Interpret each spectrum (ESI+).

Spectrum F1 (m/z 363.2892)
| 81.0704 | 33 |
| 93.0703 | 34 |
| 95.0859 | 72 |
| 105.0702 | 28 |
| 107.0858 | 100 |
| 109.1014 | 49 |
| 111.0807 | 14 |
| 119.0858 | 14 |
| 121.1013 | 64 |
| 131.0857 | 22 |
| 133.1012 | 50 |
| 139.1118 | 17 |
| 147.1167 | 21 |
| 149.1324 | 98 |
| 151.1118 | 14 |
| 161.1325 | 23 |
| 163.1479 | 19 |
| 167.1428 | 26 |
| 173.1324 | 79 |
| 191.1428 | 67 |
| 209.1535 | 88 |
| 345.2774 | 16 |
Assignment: Fragment formulas: 209.1535 C13H21O2+, 191.1428 C13H19O+, 173.1324 C13H17+, 149.1324 C11H17+, 107.0858 C8H11+, 95.0859 C7H11+. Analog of FA 20:3; mass difference +56.0262, +C3H4O. Formula C23H38O3, [M+H]+. Treat the relationship as a lead only. Eluted at 5.6 min.

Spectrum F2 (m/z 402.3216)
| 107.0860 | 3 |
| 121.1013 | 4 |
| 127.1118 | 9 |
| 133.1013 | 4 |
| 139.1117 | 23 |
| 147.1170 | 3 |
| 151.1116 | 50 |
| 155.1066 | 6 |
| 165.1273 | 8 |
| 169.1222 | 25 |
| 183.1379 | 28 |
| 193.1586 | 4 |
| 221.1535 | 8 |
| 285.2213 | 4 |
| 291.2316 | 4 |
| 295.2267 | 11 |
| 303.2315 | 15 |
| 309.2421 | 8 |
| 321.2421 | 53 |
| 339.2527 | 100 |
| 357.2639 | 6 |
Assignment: The ion is C22H44NO5+. (p = 0.98). Eluted at 5.6 min.

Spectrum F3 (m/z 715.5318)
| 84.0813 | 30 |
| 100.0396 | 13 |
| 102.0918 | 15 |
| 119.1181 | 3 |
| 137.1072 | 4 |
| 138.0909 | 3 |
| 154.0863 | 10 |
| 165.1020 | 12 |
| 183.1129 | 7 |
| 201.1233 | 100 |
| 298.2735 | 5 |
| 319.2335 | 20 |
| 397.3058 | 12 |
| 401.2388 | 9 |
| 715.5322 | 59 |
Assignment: C36H71N6O8+; most likely C36H70N6O8 as [M+H]+. No structure assigned. Class: Fatty Acyls. (p = 0.98). Eluted at 5.6 min.
Possible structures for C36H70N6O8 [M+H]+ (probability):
  CC(C)CCCCCCCCCC(=O)N(O)CCCCCNC(=O)CCC(=O)N(O)CCCCCNC(=O)CCC(=O)N(O)CCCCCN: 24%
  CCCCCCCCCCCCC(=O)N(O)CCCCCNC(=O)CCC(=O)N(O)CCCCCNC(=O)CCC(=O)N(O)CCCCCN: 14%
  none of these: 62%

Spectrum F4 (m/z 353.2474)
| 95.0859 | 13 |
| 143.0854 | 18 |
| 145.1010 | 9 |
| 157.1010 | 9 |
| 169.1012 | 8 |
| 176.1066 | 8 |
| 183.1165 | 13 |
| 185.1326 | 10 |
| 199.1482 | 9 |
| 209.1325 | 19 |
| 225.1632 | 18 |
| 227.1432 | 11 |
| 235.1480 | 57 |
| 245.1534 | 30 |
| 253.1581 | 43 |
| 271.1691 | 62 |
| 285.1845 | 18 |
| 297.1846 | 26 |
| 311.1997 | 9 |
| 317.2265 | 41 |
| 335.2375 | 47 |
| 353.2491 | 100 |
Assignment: The ion is C24H33O2+. Class: Steroids and steroid derivatives. (p = 0.99). Eluted at 5.6 min.

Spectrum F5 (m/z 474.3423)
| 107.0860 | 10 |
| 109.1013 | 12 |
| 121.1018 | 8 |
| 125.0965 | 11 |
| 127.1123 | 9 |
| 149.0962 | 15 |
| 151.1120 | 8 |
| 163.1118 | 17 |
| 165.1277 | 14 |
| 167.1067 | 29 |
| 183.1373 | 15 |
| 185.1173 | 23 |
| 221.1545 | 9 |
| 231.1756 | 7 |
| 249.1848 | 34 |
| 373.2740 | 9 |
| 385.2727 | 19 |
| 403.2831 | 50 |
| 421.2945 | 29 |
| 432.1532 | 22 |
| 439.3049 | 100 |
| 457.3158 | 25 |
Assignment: C25H48NO7+; most likely C25H44O7 as [M+NH4]+. No structure assigned. (p = 0.95). Eluted at 5.6 min.

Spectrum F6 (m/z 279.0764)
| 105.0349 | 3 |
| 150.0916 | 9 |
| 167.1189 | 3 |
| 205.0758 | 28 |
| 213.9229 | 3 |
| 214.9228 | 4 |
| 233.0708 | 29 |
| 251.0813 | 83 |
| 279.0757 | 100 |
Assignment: C16H11N2O3+; most likely C16H10N2O3 as [M+H]+. No structure assigned. (p = 0.96). Eluted at 5.7 min.
Possible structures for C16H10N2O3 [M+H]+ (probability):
  1-(furan-3-yl)-9H-pyrido[3,4-b]indole-3-carboxylic acid, O=C(O)c1cc2c([nH]c3ccccc32)c(-c2ccoc2)n1: 24%
  Dehydroxymethylflazine, O=C(O)c1cc2c([nH]c3ccccc32)c(-c2ccco2)n1: 23%
  O=C(O)C(=O)c1c[nH]c2c1ccc1c3ccccc3[nH]c12: 4%
  11-oxo-5,10-dihydroindolo[3,2-b]quinoline-9-carboxylic acid, O=C(O)c1cccc2c1[nH]c1c(=O)c3ccccc3[nH]c12: 3%
  none of these: 46%

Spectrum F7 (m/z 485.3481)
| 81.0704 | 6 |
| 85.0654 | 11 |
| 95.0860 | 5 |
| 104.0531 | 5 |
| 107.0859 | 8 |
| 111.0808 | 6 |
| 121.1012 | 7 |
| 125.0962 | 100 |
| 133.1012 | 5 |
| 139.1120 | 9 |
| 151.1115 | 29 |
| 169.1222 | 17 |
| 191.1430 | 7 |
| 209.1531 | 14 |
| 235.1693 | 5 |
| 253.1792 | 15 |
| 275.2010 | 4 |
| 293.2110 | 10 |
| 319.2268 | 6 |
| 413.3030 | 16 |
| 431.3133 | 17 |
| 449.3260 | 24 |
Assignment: Best ion formula, uncertain: C27H49O7+. (p = 0.63). Eluted at 5.7 min.

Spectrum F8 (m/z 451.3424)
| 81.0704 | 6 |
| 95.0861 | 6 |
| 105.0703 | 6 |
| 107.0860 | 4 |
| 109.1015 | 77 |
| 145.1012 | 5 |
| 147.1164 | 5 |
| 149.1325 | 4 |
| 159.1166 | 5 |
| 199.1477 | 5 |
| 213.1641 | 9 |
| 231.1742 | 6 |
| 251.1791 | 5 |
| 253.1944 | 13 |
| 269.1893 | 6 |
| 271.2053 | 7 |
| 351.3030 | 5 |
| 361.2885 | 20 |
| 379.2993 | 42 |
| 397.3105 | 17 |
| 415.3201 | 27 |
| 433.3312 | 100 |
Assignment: The ion is C27H47O5+. Class: Steroids and steroid derivatives. (p = 1.00). Eluted at 5.7 min.

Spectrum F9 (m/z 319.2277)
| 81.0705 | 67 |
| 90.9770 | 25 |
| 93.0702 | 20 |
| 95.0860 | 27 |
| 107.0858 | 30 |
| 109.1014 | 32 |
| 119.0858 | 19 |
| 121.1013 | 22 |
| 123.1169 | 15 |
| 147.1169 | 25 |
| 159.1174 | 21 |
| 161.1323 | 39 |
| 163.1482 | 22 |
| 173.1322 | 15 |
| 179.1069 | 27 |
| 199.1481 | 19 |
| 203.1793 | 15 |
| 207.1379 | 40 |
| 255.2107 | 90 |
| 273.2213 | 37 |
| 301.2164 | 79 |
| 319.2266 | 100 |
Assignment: The ion is C20H31O3+. (p = 1.00). Eluted at 5.7 min.

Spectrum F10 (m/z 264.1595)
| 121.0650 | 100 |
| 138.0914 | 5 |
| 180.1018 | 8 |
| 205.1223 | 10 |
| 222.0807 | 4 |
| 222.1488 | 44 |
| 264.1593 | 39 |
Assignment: C15H22NO3+; most likely C15H21NO3 as [M+H]+. No structure assigned. (p = 0.92). Eluted at 5.8 min.

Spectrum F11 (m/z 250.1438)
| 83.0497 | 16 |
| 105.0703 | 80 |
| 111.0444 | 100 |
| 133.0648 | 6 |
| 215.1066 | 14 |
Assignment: Assigned ions: 111.0444 C6H7O2+, 105.0703 C8H9+. The ion is C14H20NO3+. (p = 1.00). Eluted at 5.8 min.

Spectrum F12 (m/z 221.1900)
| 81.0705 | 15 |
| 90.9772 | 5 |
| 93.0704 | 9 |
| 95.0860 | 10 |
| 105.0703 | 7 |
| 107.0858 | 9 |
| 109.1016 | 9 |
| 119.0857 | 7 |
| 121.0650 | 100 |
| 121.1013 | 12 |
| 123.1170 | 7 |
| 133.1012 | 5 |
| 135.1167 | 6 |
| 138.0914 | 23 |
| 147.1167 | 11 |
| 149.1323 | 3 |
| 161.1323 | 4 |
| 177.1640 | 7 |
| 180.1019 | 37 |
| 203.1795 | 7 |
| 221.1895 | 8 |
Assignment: The ion is C15H25O+. (p = 1.00). Eluted at 5.8 min.

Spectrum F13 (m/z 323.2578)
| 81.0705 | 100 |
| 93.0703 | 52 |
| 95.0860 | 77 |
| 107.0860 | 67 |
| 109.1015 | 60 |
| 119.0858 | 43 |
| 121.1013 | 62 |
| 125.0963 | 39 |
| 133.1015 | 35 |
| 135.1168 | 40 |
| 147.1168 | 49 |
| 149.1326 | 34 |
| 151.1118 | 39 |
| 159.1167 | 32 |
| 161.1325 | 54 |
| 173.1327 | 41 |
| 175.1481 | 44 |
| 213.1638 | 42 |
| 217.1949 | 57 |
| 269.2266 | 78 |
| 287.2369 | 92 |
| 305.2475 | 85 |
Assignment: C20H35O3+; most likely C20H34O3 as [M+H]+. No structure assigned. (p = 0.84). Eluted at 5.8 min.

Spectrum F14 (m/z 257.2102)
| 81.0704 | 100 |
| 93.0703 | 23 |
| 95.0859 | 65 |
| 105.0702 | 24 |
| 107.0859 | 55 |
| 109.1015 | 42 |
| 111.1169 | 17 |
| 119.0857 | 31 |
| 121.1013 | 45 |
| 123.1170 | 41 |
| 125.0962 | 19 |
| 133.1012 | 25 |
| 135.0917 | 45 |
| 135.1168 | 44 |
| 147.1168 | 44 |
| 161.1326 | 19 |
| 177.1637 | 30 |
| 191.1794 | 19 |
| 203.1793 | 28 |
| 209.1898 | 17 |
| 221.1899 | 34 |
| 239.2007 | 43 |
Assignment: Assigned ions: 107.0859 C8H11+, 95.0859 C7H11+, 81.0704 C6H9+. The ion is C15H29O3+. (p = 0.99). Eluted at 5.8 min.

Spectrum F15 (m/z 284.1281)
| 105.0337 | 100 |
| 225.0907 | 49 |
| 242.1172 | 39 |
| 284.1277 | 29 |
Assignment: C17H18NO3+; most likely C17H17NO3 as [M+H]+. No structure assigned. (p = 0.94). Eluted at 5.8 min.
Possible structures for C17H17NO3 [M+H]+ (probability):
  methyl 2-benzamido-3-phenylpropanoate, COC(=O)C(Cc1ccccc1)NC(=O)c1ccccc1: 47%
  none of these: 53%

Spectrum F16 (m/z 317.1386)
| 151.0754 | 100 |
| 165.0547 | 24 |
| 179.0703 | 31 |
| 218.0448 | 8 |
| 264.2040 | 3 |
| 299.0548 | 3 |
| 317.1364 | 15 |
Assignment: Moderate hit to 1,2-bis(3,4-dimethoxyphenyl)ethanone, COc1ccc(CC(=O)c2ccc(OC)c(OC)c2)cc1OC; C18H20O5 as [M+H]+. The formula is firmer than the structure. Compound class: Stilbenes. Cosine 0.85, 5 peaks. Eluted at 5.9 min.

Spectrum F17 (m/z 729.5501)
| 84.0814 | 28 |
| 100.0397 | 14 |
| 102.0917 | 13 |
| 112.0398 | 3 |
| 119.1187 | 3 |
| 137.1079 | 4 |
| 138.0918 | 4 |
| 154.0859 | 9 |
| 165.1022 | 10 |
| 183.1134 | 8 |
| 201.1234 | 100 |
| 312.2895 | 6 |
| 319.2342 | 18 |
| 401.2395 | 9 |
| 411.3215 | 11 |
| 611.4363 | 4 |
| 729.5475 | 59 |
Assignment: Fragment formulas: 319.2342 C14H31N4O4+, 201.1234 C9H17N2O3+, 100.0397 C4H6NO2+, 84.0814 C5H10N+. C37H73N6O8+; most likely C37H72N6O8 as [M+H]+. No structure assigned. Class: Fatty Acyls. (p = 0.96). Eluted at 5.9 min.
Possible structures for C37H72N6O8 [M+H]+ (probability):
  CC(C)CCCCCCCCCCC(=O)N(O)CCCCCNC(=O)CCC(=O)N(O)CCCCCNC(=O)CCC(=O)N(O)CCCCCN: 7%
  CCCCCCCCCCCCCC(=O)N(O)CCCCCNC(=O)CCC(=O)N(O)CCCCCNC(=O)CCC(=O)N(O)CCCCCN: 3%
  none of these: 90%

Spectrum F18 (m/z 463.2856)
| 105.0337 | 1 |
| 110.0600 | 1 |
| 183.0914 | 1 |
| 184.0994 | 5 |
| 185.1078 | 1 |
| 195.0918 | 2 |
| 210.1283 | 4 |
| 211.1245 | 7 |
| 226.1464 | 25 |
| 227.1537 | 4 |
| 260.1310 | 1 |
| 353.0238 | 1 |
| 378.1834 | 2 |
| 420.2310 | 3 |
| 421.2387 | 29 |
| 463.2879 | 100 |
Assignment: No confident match or formula. Eluted at 5.9 min.

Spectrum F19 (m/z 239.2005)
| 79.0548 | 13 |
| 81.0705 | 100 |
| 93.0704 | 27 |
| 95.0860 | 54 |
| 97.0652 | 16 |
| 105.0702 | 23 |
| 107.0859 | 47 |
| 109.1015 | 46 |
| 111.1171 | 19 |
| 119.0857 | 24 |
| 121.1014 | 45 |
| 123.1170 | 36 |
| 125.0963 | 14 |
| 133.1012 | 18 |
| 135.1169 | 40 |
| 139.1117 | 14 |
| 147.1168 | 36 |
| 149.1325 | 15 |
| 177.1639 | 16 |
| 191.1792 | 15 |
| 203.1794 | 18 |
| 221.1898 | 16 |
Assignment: Assigned ions: 95.0860 C7H11+, 81.0705 C6H9+. The ion is C15H27O2+. (p = 1.00). Eluted at 5.9 min.

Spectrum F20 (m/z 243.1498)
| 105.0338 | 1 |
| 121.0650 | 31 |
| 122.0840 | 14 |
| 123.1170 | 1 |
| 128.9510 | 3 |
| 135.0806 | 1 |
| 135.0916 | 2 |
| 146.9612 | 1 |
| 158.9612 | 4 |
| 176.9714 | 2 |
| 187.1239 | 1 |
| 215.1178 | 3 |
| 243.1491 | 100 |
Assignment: Main product ions: 215.1178 C13H15N2O+, 121.0650 C8H9O+. C15H19N2O+; most likely C15H18N2O as [M+H]+. No structure assigned. Class: Phenol ethers. (p = 0.92). Eluted at 5.9 min.

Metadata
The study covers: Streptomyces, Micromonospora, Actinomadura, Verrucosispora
MS platform: Q Exactive
Medium: medium A1
Strain: PTE-031
Extract: ethyl acetate
Method: Q Exactive, C18, positive mode
Material: bacterial culture crude extract
Time: 7 days
Data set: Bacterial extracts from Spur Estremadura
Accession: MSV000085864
